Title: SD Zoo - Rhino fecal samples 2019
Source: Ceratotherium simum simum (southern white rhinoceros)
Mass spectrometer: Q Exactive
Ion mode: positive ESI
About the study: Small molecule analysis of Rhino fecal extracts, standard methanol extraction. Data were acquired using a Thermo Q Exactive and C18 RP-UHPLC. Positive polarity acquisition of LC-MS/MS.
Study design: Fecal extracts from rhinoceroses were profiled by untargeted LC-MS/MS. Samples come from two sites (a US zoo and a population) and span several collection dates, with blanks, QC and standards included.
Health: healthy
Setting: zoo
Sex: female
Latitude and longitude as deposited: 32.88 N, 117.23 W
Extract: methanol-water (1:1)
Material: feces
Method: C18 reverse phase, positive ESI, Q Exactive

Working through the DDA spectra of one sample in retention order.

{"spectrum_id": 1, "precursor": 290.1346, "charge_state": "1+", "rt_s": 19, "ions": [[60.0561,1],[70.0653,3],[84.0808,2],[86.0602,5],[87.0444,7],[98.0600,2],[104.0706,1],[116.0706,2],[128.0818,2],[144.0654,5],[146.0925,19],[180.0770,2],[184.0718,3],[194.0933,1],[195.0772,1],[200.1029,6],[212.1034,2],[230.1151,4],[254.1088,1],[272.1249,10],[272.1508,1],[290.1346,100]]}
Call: Formula C11H19N3O6 ([M+H]+), rings plus double bonds: 4. No structure assigned.
Peak assignments: 70.0653: C4H8N+ | 84.0808: C5H10N+ | 86.0602: C4H8NO+ | 87.0444: C4H7O2+ | 98.0600: C5H8NO+ | 104.0706: C4H10NO2+ | 116.0706: C5H10NO2+ | 128.0818: C5H10N3O+ | 144.0654: C6H10NO3+ | 146.0925: C5H12N3O2+ | 180.0770: C8H10N3O2+ | 184.0718: C7H10N3O3+ | 194.0933: C9H12N3O2+ (loss of C2H8O4) | 195.0772: C9H11N2O3+ (loss of C2H9NO3) | 200.1029: C8H14N3O3+ (loss of C3H6O3) | 212.1034: C9H14N3O3+ (loss of C2H6O3) | 272.1249: C11H18N3O5+ (loss of H2O) | 290.1346: C11H20N3O6+ precursor

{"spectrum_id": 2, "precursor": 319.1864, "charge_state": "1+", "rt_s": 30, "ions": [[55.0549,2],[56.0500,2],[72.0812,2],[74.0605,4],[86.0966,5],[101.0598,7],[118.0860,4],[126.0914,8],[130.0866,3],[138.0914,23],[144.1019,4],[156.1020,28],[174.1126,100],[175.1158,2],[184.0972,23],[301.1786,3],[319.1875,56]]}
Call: Best ion formula, uncertain: C14H27N2O6+. Another ion of the same compound would help confirm this. (p = 0.73).
Peak assignments: 86.0966: C5H12N+ | 101.0598: C5H9O2+ | 126.0914: C7H12NO+ | 138.0914: C8H12NO+ | 144.1019: C7H14NO2+ | 156.1020: C8H14NO2+ | 174.1126: C8H16NO3+ | 184.0972: C9H14NO3+ | 319.1875: C14H27N2O6+ precursor

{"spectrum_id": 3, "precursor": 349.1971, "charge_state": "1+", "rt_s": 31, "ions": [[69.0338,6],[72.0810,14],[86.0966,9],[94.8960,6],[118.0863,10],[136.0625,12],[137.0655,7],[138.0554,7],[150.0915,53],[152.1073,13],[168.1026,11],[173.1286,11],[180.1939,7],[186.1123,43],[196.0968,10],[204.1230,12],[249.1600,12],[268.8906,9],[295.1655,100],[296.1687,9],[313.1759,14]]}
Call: C15H29N2O7+; most likely C15H28N2O7 as [M+H]+. No structure assigned. Likely class: Carboxylic acids and derivatives. (p = 0.90).
Peak assignments: 69.0338: C4H5O+ | 72.0810: C4H10N+ | 86.0966: C5H12N+ | 118.0863: C5H12NO2+ | 136.0625: C7H8N2O+• | 138.0554: C7H8NO2+ | 150.0915: C9H12NO+ | 152.1073: C9H14NO+ | 168.1026: C9H14NO2+ | 173.1286: C8H17N2O2+ | 186.1123: C9H16NO3+ | 204.1230: C9H18NO4+ | 249.1600: C14H21N2O2+ | 295.1655: C15H23N2O4+ (loss of 3 H2O) | 313.1759: C15H25N2O5+ (loss of 2 H2O)
